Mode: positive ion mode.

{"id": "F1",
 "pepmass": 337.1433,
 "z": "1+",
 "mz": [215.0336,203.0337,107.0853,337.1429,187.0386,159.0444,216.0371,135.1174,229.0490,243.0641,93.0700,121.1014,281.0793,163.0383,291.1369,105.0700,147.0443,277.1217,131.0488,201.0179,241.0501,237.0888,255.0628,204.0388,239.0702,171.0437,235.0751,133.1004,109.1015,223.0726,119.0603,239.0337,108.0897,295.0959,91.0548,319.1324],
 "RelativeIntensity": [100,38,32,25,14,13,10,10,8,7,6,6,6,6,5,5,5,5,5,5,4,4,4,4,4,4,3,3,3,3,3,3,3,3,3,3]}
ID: The ion is C21H21O4+. RT = 5.6 min.
Assigned peaks: 93.0700: C7H9+; 105.0700: C8H9+; 107.0853: C8H11+; 121.1014: C9H13+; 131.0488: C9H7O+; 135.1174: C10H15+; 147.0443: C9H7O2+; 159.0444: C10H7O2+; 163.0383: C9H7O3+; 187.0386: C11H7O3+; 203.0337: C11H7O4+; 215.0336: C12H7O4+; 229.0490: C13H9O4+; 241.0501: C14H9O4+ (loss of C7H12); 243.0641: C14H11O4+ (loss of C7H10); 277.1217: C19H17O2+ (loss of C2H4O2); 281.0793: C17H13O4+ (loss of C4H8); 291.1369: C20H19O2+ (loss of CH2O2); 337.1429: C21H21O4+ precursor

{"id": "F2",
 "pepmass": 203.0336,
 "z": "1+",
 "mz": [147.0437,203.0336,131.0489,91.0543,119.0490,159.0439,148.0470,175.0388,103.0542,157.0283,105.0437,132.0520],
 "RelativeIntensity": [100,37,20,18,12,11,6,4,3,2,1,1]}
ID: The ion is C11H7O4+. May be an in-source fragment of F1. RT = 5.6 min.
Assigned peaks: 119.0490: C8H7O+ (loss of C3O3); 131.0489: C9H7O+ (loss of C2O3); 147.0437: C9H7O2+ (loss of C2O2); 159.0439: C10H7O2+ (loss of CO2); 175.0388: C10H7O3+ (loss of CO); 203.0336: C11H7O4+ precursor

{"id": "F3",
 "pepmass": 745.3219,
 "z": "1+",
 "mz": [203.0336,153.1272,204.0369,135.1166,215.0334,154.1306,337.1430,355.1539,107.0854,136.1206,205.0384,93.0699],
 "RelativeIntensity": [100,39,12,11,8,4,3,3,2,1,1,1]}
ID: The ion is C42H49O12+. RT = 5.6 min.
Structure candidates for C21H24O6 [2M+H]+, most likely first: 6',7'-Dihydroxybergamottin, CC(=CCOc1c2ccoc2cc2oc(=O)ccc12)CCC(O)C(C)(C)O 0.30; CC(=CCOc1c2occc2cc2ccc(=O)oc12)CCC(O)C(C)(C)O 0.28; not listed 0.42
Assigned peaks: 135.1166: C10H15+; 153.1272: C10H17O+; 203.0336: C11H7O4+; 215.0334: C12H7O4+

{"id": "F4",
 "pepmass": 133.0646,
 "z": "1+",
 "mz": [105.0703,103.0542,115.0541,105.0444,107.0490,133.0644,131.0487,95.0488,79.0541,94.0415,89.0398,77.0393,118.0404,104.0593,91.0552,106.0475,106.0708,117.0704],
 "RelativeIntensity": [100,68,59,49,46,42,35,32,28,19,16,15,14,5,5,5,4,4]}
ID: The ion is C9H9O+. RT = 5.7 min.
Assigned peaks: 77.0393: C6H5+ (loss of C3H4O); 79.0541: C6H7+ (loss of C3H2O); 94.0415: C6H6O+•; 95.0488: C6H7O+ (loss of C3H2); 103.0542: C8H7+ (loss of CH2O); 105.0703: C8H9+ (loss of CO); 107.0490: C7H7O+ (loss of C2H2); 115.0541: C9H7+ (loss of H2O); 118.0404: C8H6O+•; 133.0644: C9H9O+ precursor

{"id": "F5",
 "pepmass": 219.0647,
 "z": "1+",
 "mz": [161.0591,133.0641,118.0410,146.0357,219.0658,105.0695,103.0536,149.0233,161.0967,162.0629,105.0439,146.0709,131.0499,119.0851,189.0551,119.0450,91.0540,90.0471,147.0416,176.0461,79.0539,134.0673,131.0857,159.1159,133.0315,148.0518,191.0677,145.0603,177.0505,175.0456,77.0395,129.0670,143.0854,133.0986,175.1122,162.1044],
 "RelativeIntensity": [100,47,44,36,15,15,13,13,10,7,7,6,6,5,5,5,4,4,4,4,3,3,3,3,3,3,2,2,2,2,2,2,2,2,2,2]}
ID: The ion is C12H11O4+. RT = 5.7 min.
Assigned peaks: 91.0540: C7H7+; 103.0536: C8H7+; 105.0695: C8H9+; 118.0410: C8H6O+•; 119.0851: C9H11+ (loss of C3O4); 131.0499: C9H7O+ (loss of C3H4O3); 133.0641: C9H9O+ (loss of C3H2O3); 146.0357: C9H6O2+•; 149.0233: C8H5O3+ (loss of C4H6O); 161.0591: C10H9O2+ (loss of C2H2O2); 189.0551: C11H9O3+ (loss of CH2O); 219.0658: C12H11O4+ precursor

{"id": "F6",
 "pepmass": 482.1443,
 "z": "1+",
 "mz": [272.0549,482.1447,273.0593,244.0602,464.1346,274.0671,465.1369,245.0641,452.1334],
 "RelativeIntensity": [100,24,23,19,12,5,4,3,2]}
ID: The ion is C25H24NO9+. RT = 5.7 min.
Assigned peaks: 244.0602: C13H10NO4+; 272.0549: C14H10NO5+; 464.1346: C25H22NO8+ (loss of H2O); 482.1447: C25H24NO9+ precursor

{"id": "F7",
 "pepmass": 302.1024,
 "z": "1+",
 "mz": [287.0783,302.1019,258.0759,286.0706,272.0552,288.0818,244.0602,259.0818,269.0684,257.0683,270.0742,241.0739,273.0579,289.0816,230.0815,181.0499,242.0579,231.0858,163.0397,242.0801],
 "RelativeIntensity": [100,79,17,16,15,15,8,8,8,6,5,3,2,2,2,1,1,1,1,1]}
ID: Ion C16H16NO5+, likely [M+H]+ of C16H15NO5; structure open. RT = 5.8 min.
Structure candidates for C16H15NO5 [M+H]+, most likely first: Citpressine I, COc1cc(O)c2c(=O)c3ccc(O)c(OC)c3n(C)c2c1 0.32; grandisine I, COc1cc(O)c2c(=O)c3ccc(OC)c(O)c3n(C)c2c1 0.09; not listed 0.59
Assigned peaks: 244.0602: C13H10NO4+ (loss of C3H6O); 258.0759: C14H12NO4+ (loss of C2H4O); 272.0552: C14H10NO5+ (loss of C2H6); 286.0706: C15H12NO5+ (loss of CH4); 287.0783: C15H13NO5+•; 302.1019: C16H16NO5+ precursor

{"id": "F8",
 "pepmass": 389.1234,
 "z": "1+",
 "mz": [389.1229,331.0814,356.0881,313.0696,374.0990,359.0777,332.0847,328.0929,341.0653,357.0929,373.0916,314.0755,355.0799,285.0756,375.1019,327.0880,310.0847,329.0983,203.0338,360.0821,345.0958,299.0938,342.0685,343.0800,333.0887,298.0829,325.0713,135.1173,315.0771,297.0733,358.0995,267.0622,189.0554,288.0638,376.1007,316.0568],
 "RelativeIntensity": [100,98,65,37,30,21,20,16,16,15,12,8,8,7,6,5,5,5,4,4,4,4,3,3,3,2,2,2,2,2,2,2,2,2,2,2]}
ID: [M+H]+ of C20H20O8. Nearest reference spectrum Artemetin, COc1ccc(-c2oc3cc(OC)c(OC)c(O)c3c(=O)c2OC)cc1OC; the fit is partial, so an isomer is as likely. RT = 5.8 min.
Assigned peaks: 285.0756: C16H13O5+; 313.0696: C17H13O6+ (loss of C3H8O2); 325.0713: C18H13O6+ (loss of C2H8O2); 328.0929: C18H16O6+•; 331.0814: C17H15O7+ (loss of C3H6O); 341.0653: C18H13O7+ (loss of C2H8O); 343.0800: C18H15O7+ (loss of C2H6O); 345.0958: C18H17O7+ (loss of C2H4O); 355.0799: C19H15O7+ (loss of CH6O); 356.0881: C19H16O7+•; 373.0916: C19H17O8+ (loss of CH4); 374.0990: C19H18O8+•; 389.1229: C20H21O8+ precursor

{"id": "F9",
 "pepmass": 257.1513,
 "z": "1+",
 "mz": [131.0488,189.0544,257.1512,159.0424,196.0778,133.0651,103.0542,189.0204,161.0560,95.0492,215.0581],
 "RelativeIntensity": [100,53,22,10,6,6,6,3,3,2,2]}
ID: The ion is C15H22NaO2+. This ion alone may not settle the call. RT = 5.9 min.
Assigned peaks: 103.0542: C8H7+; 131.0488: C9H7O+; 133.0651: C9H9O+; 159.0424: C8H8NaO2+ (loss of C7H14); 257.1512: C15H22NaO2+ precursor

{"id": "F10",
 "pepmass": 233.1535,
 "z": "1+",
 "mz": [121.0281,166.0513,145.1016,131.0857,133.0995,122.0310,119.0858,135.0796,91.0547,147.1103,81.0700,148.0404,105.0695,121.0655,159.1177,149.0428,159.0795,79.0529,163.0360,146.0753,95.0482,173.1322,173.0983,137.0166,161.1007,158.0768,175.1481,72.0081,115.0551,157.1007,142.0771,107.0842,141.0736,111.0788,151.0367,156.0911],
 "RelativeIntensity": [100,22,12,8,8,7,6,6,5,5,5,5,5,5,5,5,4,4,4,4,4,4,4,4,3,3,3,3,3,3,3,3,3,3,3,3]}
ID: The ion is C15H21O2+. RT = 5.9 min.
Assigned peaks: 81.0700: C6H9+; 91.0547: C7H7+; 95.0482: C6H7O+; 105.0695: C8H9+; 119.0858: C9H11+; 121.0281: C7H5O2+; 121.0655: C8H9O+; 131.0857: C10H11+; 135.0796: C9H11O+ (loss of C6H10O); 145.1016: C11H13+ (loss of C4H8O2); 159.0795: C11H11O+ (loss of C4H10O); 173.1322: C13H17+ (loss of C2H4O2)

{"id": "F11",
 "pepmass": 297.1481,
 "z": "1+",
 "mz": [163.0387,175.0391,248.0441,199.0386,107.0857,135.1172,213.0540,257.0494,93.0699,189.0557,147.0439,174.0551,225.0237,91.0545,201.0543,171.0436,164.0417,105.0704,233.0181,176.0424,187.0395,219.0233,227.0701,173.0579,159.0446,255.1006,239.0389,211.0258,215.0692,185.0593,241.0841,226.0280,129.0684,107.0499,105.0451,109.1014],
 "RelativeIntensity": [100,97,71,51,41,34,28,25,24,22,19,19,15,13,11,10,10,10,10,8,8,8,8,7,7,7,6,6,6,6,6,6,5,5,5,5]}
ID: The ion is C19H21O3+. Class: Prenol lipids. RT = 5.9 min.
Assigned peaks: 91.0545: C7H7+; 93.0699: C7H9+; 105.0704: C8H9+; 107.0499: C7H7O+; 107.0857: C8H11+; 109.1014: C8H13+; 135.1172: C10H15+; 147.0439: C9H7O2+; 159.0446: C10H7O2+; 163.0387: C9H7O3+; 171.0436: C11H7O2+; 175.0391: C10H7O3+; 185.0593: C12H9O2+; 187.0395: C11H7O3+; 199.0386: C12H7O3+ (loss of C7H14); 201.0543: C12H9O3+ (loss of C7H12); 213.0540: C13H9O3+ (loss of C6H12); 215.0692: C13H11O3+ (loss of C6H10); 227.0701: C14H11O3+ (loss of C5H10); 255.1006: C16H15O3+ (loss of C3H6)

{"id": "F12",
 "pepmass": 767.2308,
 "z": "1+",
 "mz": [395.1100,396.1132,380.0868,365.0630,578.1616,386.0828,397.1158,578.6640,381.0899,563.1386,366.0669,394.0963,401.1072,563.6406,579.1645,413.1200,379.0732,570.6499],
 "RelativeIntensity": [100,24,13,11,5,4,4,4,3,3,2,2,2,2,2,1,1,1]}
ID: The ion is C40H40NaO14+. RT = 6.1 min.
Assigned peaks: 365.0630: C18H14NaO7+; 380.0868: C19H17NaO7+•; 395.1100: C20H20NaO7+

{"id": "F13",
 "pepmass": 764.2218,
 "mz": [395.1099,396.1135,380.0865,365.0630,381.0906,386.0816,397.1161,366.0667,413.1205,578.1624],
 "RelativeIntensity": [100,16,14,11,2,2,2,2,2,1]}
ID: No annotation. RT = 6.1 min

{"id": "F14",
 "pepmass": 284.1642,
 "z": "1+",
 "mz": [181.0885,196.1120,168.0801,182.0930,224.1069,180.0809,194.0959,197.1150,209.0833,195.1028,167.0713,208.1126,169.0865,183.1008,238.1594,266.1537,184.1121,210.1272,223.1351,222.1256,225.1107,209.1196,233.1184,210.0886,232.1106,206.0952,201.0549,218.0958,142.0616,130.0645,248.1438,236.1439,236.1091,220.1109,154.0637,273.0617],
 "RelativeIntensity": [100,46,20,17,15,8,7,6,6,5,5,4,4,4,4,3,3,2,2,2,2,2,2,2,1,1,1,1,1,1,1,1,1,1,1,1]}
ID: Ion C18H22NO2+, likely [M+H]+ of C18H21NO2; structure open. RT = 6.1 min.
Assigned peaks: 168.0801: C12H10N+; 180.0809: C13H10N+; 181.0885: C13H11N+•; 194.0959: C14H12N+ (loss of C4H10O2); 196.1120: C14H14N+ (loss of C4H8O2); 208.1126: C15H14N+ (loss of C3H8O2); 224.1069: C15H14NO+ (loss of C3H8O)

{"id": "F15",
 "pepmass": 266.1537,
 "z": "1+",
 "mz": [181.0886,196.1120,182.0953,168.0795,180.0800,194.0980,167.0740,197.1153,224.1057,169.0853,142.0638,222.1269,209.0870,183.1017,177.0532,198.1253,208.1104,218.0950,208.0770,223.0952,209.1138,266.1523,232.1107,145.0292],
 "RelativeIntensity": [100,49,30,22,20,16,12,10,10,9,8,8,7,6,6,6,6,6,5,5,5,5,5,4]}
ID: The ion is C18H20NO+. This ion alone may not settle the call. RT = 6.1 min.
Assigned peaks: 180.0800: C13H10N+ (loss of C5H10O); 181.0886: C13H11N+•; 182.0953: C13H12N+ (loss of C5H8O); 196.1120: C14H14N+ (loss of C4H6O); 222.1269: C16H16N+ (loss of C2H4O); 266.1523: C18H20NO+ precursor

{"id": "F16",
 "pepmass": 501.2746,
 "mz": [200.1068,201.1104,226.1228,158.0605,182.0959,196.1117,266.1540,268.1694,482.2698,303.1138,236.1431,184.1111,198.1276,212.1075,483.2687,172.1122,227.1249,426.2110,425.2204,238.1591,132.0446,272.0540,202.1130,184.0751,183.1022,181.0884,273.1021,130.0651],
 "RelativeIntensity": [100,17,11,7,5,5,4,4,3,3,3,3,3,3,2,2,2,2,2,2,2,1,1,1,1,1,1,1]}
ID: No confident match or formula. RT = 6.1 min

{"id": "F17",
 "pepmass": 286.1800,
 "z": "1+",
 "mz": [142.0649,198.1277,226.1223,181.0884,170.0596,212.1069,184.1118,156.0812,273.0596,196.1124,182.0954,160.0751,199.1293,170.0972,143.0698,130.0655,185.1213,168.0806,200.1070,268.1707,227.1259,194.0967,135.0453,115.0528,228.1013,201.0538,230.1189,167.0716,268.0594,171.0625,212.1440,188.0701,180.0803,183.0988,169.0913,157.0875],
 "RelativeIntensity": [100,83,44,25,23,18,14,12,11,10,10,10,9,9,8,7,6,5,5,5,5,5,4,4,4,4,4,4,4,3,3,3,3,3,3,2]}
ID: Ion C18H24NO2+, likely [M+H]+ of C18H23NO2; structure open. RT = 6.2 min.
Assigned peaks: 130.0655: C9H8N+; 142.0649: C10H8N+; 156.0812: C11H10N+; 160.0751: C10H10NO+; 168.0806: C12H10N+; 170.0596: C11H8NO+; 181.0884: C13H11N+•; 182.0954: C13H12N+; 184.1118: C13H14N+; 196.1124: C14H14N+ (loss of C4H10O2); 198.1277: C14H16N+ (loss of C4H8O2); 200.1070: C13H14NO+ (loss of C5H10O); 212.1069: C14H14NO+ (loss of C4H10O); 226.1223: C15H16NO+ (loss of C3H8O); 228.1013: C14H14NO2+ (loss of C4H10)

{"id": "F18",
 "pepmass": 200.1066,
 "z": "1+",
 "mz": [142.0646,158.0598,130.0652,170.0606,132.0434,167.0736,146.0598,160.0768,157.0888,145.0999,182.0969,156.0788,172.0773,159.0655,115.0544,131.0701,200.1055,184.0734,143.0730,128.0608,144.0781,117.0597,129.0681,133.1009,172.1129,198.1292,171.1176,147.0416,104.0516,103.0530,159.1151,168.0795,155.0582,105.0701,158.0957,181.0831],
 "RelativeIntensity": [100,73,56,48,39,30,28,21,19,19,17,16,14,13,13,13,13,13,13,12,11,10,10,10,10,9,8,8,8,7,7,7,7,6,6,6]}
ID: The ion is C13H14NO+. RT = 6.2 min.
Structure candidates for C13H13NO [M+H]+, most likely first: 3-(3'-Methyl-2'-butenylidene)-2-indolinone, CC(C)=CC=C1C(=O)Nc2ccccc21 0.21; 7,7-dimethyl-1H-pyrano[2,3-g]indole, CC1(C)C=Cc2c(ccc3cc[nH]c23)O1 0.08; 2-(3-methylbut-2-enylidene)-1H-indol-3-one, CC(C)=CC=C1Nc2ccccc2C1=O 0.08; not listed 0.63
Assigned peaks: 105.0701: C8H9+ (loss of C5H5NO); 115.0544: C9H7+ (loss of C4H7NO); 130.0652: C9H8N+ (loss of C4H6O); 132.0434: C8H6NO+ (loss of C5H8); 133.1009: C10H13+ (loss of C3HNO); 142.0646: C10H8N+ (loss of C3H6O); 143.0730: C10H9N+•; 146.0598: C9H8NO+ (loss of C4H6); 157.0888: C11H11N+•; 158.0598: C10H8NO+ (loss of C3H6); 158.0957: C11H12N+ (loss of C2H2O); 167.0736: C12H9N+•; 170.0606: C11H8NO+ (loss of C2H6); 182.0969: C13H12N+ (loss of H2O); 200.1055: C13H14NO+ precursor

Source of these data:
Source given for the study: food metagenome
Mass spectrometer: maXis
Run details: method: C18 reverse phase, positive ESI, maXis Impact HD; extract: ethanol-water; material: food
Data set: GFOP - Food - Plate1-26;28
